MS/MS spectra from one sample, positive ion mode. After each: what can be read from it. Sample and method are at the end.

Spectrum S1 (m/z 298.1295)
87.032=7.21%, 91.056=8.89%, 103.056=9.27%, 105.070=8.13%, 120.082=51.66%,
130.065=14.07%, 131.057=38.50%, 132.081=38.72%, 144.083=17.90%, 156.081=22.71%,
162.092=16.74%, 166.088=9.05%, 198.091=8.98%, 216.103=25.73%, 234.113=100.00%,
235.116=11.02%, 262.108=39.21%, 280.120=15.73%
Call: Ion C14H20NO6+, likely [M+H]+ of C14H19NO6; structure open. Likely class: Carboxylic acids and derivatives. Retention time: 0.5 min.
Assigned peaks: 91.056 C7H7+; 105.070 C8H9+; 120.082 C8H10N+; 132.081 C9H10N+; 144.083 C10H10N+; 156.081 C11H10N+; 162.092 C10H12NO+; 166.088 C9H12NO2+; 216.103 C13H14NO2+ (CH6O4 lost); 234.113 C13H16NO3+ (CH2O2 + H2O lost); 262.108 C14H16NO4+ (2 H2O lost); 280.120 C14H18NO5+ (H2O lost)
Possible structures for C14H19NO6 [M+H]+ (probability): O=C(O)C(Cc1ccccc1)NCC1(O)OCC(O)C1O, p=28%; O=CC(NC(Cc1ccccc1)C(=O)O)C(O)C(O)CO (in silico), p=5%; O=C(O)C(Cc1ccccc1)N=CC(O)C(O)C(O)CO (in silico), p=3%; not listed, p=64%

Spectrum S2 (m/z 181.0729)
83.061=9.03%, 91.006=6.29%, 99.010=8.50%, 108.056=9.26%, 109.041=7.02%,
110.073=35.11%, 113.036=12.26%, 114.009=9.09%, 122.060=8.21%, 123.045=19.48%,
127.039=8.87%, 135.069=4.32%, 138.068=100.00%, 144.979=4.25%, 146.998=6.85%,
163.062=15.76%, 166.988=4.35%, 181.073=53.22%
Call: C7H8N4O2, [M+H]+: Theobromine or an isomer (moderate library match). Cn1cnc2c1c(=O)[nH]c(=O)n2C. Belongs to Organoheterocyclic compounds > Imidazopyrimidines. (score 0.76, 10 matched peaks). Retention time: 0.6 min.
Assigned peaks: 83.061 C4H7N2+ (C3H2N2O2 lost); 108.056 C5H6N3+ (C2H3NO2 lost); 110.073 C5H8N3+ (C2HNO2 lost); 113.036 C4H5N2O2+ (C3H4N2 lost); 138.068 C6H8N3O+ (HNCO lost); 163.062 C7H7N4O+ (H2O lost); 181.073 C7H9N4O2+ (precursor)

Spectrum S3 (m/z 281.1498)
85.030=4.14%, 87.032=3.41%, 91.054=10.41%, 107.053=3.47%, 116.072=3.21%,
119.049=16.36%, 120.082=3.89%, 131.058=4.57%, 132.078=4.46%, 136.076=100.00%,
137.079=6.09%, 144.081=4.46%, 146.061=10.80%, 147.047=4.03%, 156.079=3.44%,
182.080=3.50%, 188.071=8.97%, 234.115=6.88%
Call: Ion C14H21N2O4+, likely [M+H]+ of C14H20N2O4; structure open. Likely class: Carboxylic acids and derivatives. Retention time: 0.6 min.
Assigned peaks: 85.030 C4H5O2+; 91.054 C7H7+; 119.049 C8H7O+; 136.076 C8H10NO+; 146.061 C9H8NO+; 188.071 C11H10NO2+ (C3H11NO2 lost); 234.115 C13H16NO3+ (CH5NO lost)
Possible structures for C14H20N2O4 [M+H]+ (probability): CCCC(N)C(=O)NC(Cc1ccc(O)cc1)C(=O)O, p=11%; Tyrosyl-Valine, CC(C)C(NC(=O)C(N)Cc1ccc(O)cc1)C(=O)O, p=5%; CCC(CN)C(=O)NC(Cc1ccc(O)cc1)C(=O)O, p=3%; not listed, p=81%

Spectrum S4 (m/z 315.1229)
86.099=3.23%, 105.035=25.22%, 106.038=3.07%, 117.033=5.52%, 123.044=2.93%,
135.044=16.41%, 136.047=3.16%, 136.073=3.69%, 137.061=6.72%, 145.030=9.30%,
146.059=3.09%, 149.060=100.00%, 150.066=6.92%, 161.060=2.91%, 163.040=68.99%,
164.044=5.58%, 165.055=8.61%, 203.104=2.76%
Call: Ion C18H19O5+, likely [M+H]+ of C18H18O5; structure open. Retention time: 0.7 min.
Assigned peaks: 105.035 C7H5O+; 137.061 C8H9O2+; 145.030 C9H5O2+; 149.060 C9H9O2+; 163.040 C9H7O3+; 165.055 C9H9O3+

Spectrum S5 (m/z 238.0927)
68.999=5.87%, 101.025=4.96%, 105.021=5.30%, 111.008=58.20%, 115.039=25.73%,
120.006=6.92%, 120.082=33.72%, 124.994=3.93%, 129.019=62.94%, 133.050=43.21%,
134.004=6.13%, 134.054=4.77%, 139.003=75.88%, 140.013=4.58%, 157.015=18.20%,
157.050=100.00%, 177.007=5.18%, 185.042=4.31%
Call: Ion C8H16NO7+, likely [M+NH4]+ of C8H12O7; structure open. Likely class: Carboxylic acids and derivatives. Retention time: 0.8 min.
Assigned peaks: 111.008 C5H3O3+; 115.039 C5H7O3+; 129.019 C5H5O4+; 133.050 C5H9O4+; 157.015 C6H5O5+ (C2H11NO2 lost); 157.050 C7H9O4+ (CH7NO3 lost)
Possible structures for C8H12O7 [M+NH4]+ (probability): 2-(2-ethoxy-2-oxoethyl)-2-hydroxybutanedioic acid, CCOC(=O)CC(O)(CC(=O)O)C(=O)O, p=24%; 3-ethoxycarbonyl-3-hydroxypentanedioic acid, CCOC(=O)C(O)(CC(=O)O)CC(=O)O, p=6%; not listed, p=70%

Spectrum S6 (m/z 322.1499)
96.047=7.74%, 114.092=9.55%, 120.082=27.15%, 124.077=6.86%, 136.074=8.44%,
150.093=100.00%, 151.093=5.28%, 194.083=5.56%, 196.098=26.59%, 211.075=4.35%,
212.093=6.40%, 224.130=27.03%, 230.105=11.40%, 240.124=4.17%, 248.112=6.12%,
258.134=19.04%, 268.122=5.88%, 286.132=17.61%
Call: Ion C13H24NO8+, likely [M+H]+ of C13H23NO8; structure open. Retention time: 0.9 min.
Assigned peaks: 114.092 C6H12NO+; 120.082 C8H10N+; 124.077 C7H10NO+; 150.093 C9H12NO+; 196.098 C10H14NO3+; 212.093 C10H14NO4+; 224.130 C12H18NO3+ (CH6O5 lost); 240.124 C12H18NO4+ (CH6O4 lost); 258.134 C12H20NO5+ (CH2O2 + H2O lost)

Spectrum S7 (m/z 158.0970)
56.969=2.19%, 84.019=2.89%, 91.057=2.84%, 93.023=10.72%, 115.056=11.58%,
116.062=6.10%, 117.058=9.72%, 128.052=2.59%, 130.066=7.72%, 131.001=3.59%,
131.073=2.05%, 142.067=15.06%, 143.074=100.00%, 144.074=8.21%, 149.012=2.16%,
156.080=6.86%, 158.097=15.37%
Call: Composition C11H12N+; not identified further. May be an in-source fragment. Retention time: 1.7 min.
Assigned peaks: 115.056 C9H7+ (C2H5N lost); 130.066 C9H8N+ (C2H4 lost); 142.067 C10H8N+ (CH4 lost); 143.074 C10H9N+•; 158.097 C11H12N+ (precursor)

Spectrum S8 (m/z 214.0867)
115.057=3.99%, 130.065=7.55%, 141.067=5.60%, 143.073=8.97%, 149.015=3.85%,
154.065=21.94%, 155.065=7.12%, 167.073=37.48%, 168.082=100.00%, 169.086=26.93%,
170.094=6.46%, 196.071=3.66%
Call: Composition C13H12NO2+; not identified further. This ion alone may not settle the call. Retention time: 1.7 min.
Assigned peaks: 167.073 C12H9N+•; 168.082 C12H10N+ (CH2O2 lost)

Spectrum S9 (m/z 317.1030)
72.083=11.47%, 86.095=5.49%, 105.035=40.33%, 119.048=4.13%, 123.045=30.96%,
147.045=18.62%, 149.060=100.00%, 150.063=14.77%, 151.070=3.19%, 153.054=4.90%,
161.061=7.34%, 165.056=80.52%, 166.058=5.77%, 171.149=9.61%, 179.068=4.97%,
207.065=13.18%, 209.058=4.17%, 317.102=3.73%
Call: Composition C17H17O6+; not identified further. Retention time: 3.2 min.
Assigned peaks: 105.035 C7H5O+; 123.045 C7H7O2+; 147.045 C9H7O2+; 149.060 C9H9O2+; 161.061 C10H9O2+; 165.056 C9H9O3+; 207.065 C11H11O4+; 317.102 C17H17O6+ (precursor)

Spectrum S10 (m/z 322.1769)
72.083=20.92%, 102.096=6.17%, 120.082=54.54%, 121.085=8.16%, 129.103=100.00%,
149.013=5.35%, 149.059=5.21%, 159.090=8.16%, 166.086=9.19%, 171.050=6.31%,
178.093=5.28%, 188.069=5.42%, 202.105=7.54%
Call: Ion C16H24N3O4+, likely [M+H]+ of C16H23N3O4; structure open. Retention time: 3.3 min.
Assigned peaks: 120.082 C8H10N+; 129.103 C6H13N2O+

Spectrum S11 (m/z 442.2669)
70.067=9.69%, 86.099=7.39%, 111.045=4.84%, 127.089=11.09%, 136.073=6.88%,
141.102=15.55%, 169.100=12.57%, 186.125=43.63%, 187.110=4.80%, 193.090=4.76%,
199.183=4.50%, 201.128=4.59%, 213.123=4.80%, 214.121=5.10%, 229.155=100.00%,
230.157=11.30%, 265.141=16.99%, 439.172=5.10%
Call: Ion C20H36N5O6+, likely [M+H]+ of C20H35N5O6; structure open. Retention time: 3.4 min.
Assigned peaks: 111.045 C6H7O2+; 136.073 C3H10N3O3+; 186.125 C8H16N3O2+; 201.128 C14H17O+; 229.155 C11H21N2O3+; 265.141 C10H21N2O6+
Possible structures for C20H35N5O6 [M+H]+ (probability): CCC(C)C(NC(=O)C1CCCN1C(=O)C(NC(=O)C(N)CC(N)=O)C(C)C)C(=O)O (in silico), p=12%; CC(C)CC(NC(=O)C1CCCN1C(=O)C(NC(=O)C(N)CC(N)=O)C(C)C)C(=O)O (in silico), p=6%; not listed, p=82%

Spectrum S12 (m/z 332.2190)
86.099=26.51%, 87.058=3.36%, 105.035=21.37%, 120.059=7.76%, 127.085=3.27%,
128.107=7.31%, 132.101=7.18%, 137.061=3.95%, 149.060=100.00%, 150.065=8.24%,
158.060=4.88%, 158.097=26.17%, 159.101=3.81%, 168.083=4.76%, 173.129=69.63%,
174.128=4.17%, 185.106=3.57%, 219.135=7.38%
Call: Ion C15H30N3O5+, likely [M+H]+ of C15H29N3O5; structure open. Retention time: 3.5 min.
Assigned peaks: 105.035 C7H5O+; 128.107 C7H14NO+; 149.060 C9H9O2+; 158.060 C10H8NO+; 158.097 C11H12N+; 168.083 C12H10N+; 173.129 C8H17N2O2+; 174.128 C12H16N+; 219.135 C9H19N2O4+
Possible structures for C15H29N3O5 [M+H]+ (probability): Ser-Leu-Leu, CC(C)CC(NC(=O)C(CC(C)C)NC(=O)C(N)CO)C(=O)O, p=15%; Ser-Ile-Leu, CCC(C)C(NC(=O)C(N)CO)C(=O)NC(CC(C)C)C(=O)O, p=5%; Ser-Leu-Ile, CCC(C)C(NC(=O)C(CC(C)C)NC(=O)C(N)CO)C(=O)O, p=4%; Ser-Ile-Ile, CCC(C)C(NC(=O)C(NC(=O)C(N)CO)C(C)CC)C(=O)O, p=4%; not listed, p=72%

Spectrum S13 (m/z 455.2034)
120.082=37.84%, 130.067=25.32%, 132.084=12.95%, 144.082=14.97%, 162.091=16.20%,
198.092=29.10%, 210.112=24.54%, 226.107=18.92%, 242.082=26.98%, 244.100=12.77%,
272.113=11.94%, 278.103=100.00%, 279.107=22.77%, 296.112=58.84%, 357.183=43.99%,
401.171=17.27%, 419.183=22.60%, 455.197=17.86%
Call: Ion C21H31N2O9+, likely [M+H]+ of C21H30N2O9; structure open. Retention time: 3.6 min.
Assigned peaks: 120.082 C8H10N+; 130.067 C9H8N+; 144.082 C10H10N+; 198.092 C13H12NO+; 242.082 C14H12NO3+; 244.100 C17H12N2+•; 272.113 C12H18NO6+; 278.103 C14H16NO5+; 357.183 C20H25N2O4+ (CH6O5 lost); 419.183 C21H27N2O7+ (2 H2O lost)

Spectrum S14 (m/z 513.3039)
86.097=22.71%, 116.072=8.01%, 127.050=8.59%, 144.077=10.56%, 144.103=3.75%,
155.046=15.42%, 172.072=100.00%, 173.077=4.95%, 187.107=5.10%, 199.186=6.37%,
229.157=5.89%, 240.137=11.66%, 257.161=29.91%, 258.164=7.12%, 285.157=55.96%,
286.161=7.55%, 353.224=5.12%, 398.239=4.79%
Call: Ion C23H41N6O7+, likely [M+H]+ of C23H40N6O7; structure open. Likely class: Polypeptides. Retention time: 3.7 min.
Assigned peaks: 86.097 C5H12N+; 116.072 C5H10NO2+; 127.050 C5H7N2O2+; 144.077 C5H10N3O2+; 155.046 C6H7N2O3+; 172.072 C6H10N3O3+; 229.157 C11H21N2O3+; 257.161 C11H21N4O3+; 285.157 C12H21N4O4+

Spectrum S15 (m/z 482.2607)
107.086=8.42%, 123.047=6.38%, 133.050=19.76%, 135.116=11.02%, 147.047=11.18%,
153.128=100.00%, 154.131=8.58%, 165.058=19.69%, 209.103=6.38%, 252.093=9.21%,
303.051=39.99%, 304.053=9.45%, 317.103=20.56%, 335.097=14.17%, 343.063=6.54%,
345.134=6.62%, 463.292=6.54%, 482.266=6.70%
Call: Ion C21H40NO11+, likely [M+NH4]+ of C21H36O11; structure open. Retention time: 3.9 min.
Assigned peaks: 107.086 C8H11+; 133.050 C5H9O4+; 153.128 C10H17O+; 165.058 C12H7N+•; 209.103 C8H17O6+; 482.266 C21H40NO11+ (precursor)

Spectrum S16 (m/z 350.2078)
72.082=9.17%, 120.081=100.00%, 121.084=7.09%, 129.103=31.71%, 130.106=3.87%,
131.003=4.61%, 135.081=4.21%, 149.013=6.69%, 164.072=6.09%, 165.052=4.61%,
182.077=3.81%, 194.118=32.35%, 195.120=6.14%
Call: Ion C18H28N3O4+, likely [M+H]+ of C18H27N3O4; structure open. Likely class: Carboxylic acids and derivatives. Retention time: 4.2 min.
Assigned peaks: 72.082 C4H10N+; 120.081 C8H10N+; 129.103 C6H13N2O+; 135.081 C9H11O+; 164.072 C9H10NO2+; 194.118 C11H16NO2+
Possible structures for C18H27N3O4 [M+H]+ (probability): CCOC(=O)C(Cc1ccccc1)NC(=O)C(NC(=O)CN)C(C)C (in silico), p=20%; not listed, p=80%

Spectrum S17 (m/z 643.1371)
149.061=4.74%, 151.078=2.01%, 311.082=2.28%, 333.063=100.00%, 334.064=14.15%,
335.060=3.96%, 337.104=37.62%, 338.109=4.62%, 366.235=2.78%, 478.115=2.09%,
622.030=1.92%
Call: Composition C24H28N8NaO8S2+; not identified further. Retention time: 4.4 min.

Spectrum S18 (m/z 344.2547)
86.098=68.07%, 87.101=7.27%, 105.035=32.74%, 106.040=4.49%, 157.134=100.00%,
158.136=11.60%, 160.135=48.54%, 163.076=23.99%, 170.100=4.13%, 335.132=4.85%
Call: Ion C17H34N3O4+, likely [M+H]+ of C17H33N3O4; structure open. Likely class: Polypeptides. Retention time: 4.4 min.
Assigned peaks: 86.098 C5H12N+; 105.035 C7H5O+; 157.134 C8H17N2O+; 160.135 C8H18NO2+; 163.076 C10H11O2+

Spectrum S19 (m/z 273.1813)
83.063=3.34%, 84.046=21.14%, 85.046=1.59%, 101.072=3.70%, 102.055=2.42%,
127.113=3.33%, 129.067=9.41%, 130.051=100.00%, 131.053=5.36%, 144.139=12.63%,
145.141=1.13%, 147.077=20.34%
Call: C13H24N2O4, [M+H]+, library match (level 2). SMILES CCCCCCCC(=O)NC(CCC(N)=O)C(=O)O. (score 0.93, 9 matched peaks). Retention time: 4.4 min.
Assigned peaks: 101.072 C4H9N2O+; 102.055 C4H8NO2+; 127.113 C8H15O+ from *C(=O)CCCCCCC; 129.067 C5H9N2O2+; 130.051 C5H8NO3+ from *C(CCC(N)=O)C(=O)O; 144.139 C8H18NO+ from *NC(=O)CCCCCCC; 147.077 C5H11N2O3+ from *NC(CCC(N)=O)C(=O)O

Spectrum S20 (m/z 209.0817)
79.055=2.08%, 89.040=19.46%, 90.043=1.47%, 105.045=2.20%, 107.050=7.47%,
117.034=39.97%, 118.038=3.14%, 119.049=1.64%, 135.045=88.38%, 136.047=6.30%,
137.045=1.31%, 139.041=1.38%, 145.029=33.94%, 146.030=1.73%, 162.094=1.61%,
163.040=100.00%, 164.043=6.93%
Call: [M+H]+, C11H12O4, CCOC(=O)C=Cc1ccc(O)c(O)c1, Ethyl caffeate [level 2]. Compound class: Phenylpropanoids and polyketides > Cinnamic acids and derivatives. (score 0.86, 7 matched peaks). Retention time: 4.6 min.
Assigned peaks: 107.050 C7H7O+; 117.034 C8H5O+ (C3H8O3 lost); 135.045 C8H7O2+ from *C=Cc1ccc(O)c(O)c1; 145.029 C9H5O2+ (C2H8O2 lost); 163.040 C9H7O3+ caffeoyl acylium

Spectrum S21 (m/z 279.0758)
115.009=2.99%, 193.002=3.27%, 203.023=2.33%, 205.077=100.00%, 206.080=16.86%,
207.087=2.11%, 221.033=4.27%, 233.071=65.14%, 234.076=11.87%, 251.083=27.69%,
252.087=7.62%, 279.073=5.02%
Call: Ion C16H11N2O3+, likely [M+H]+ of C16H10N2O3; structure open. Retention time: 5.1 min.
Assigned peaks: 205.077 C14H9N2+ (C2H2O3 lost); 233.071 C15H9N2O+ (CH2O2 lost); 251.083 C15H11N2O2+ (CO lost)
Possible structures for C16H10N2O3 [M+H]+ (probability): 1-(furan-3-yl)-9H-pyrido[3,4-b]indole-3-carboxylic acid, O=C(O)c1cc2c([nH]c3ccccc32)c(-c2ccoc2)n1, p=17%; Dehydroxymethylflazine, O=C(O)c1cc2c([nH]c3ccccc32)c(-c2ccco2)n1, p=15%; not listed, p=68%

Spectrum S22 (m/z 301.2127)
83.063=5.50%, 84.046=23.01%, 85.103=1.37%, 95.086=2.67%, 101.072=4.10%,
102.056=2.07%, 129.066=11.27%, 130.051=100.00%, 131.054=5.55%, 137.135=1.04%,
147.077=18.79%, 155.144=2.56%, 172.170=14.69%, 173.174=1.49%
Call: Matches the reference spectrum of Gln-C10:0. Formula C15H28N2O4, ion [M+H]+, structure CCCCCCCCCC(=O)NC(CCC(N)=O)C(=O)O. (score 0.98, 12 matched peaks). Retention time: 5.3 min.
Assigned peaks: 84.046 C4H6NO+; 85.103 C6H13+ from *CCCCCC; 95.086 C7H11+; 101.072 C4H9N2O+; 102.056 C4H8NO2+; 129.066 C5H9N2O2+; 130.051 C5H8NO3+ from *C(CCC(N)=O)C(=O)O; 147.077 C5H11N2O3+ from *NC(CCC(N)=O)C(=O)O; 155.144 C10H19O+ from *C(=O)CCCCCCCCC; 172.170 C10H22NO+ from *NC(=O)CCCCCCCCC

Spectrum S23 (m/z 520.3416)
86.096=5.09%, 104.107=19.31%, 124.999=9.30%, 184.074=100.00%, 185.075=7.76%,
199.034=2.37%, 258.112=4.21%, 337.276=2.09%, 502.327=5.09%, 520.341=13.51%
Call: Lipid: LPC 18:2 (C26H50NO7P, [M+H]+). Retention time: 6.8 min.
Assigned peaks: 104.107 C5H14NO+; 184.074 C5H15NO4P+; 258.112 C8H21NO6P+; 520.341 C26H51NO7P+ (precursor)

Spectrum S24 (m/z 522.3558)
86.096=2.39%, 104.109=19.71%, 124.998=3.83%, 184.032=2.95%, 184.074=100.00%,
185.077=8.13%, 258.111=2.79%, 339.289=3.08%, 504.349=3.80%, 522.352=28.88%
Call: Level 3: LPC 18:1 | C26H52NO7P | [M+H]+. Retention time: 7.2 min.
Assigned peaks: 184.074 C5H15NO4P+; 522.352 C26H53NO7P+ (precursor)

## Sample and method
Source given for the study: food fermentation metagenome
Acquired on: maXis
Preparation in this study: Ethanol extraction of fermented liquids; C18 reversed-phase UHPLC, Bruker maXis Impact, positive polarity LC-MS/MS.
Extract: ethanol
Method: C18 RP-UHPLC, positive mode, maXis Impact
Title: GFOP - Food - Plate3 fermentedLQ
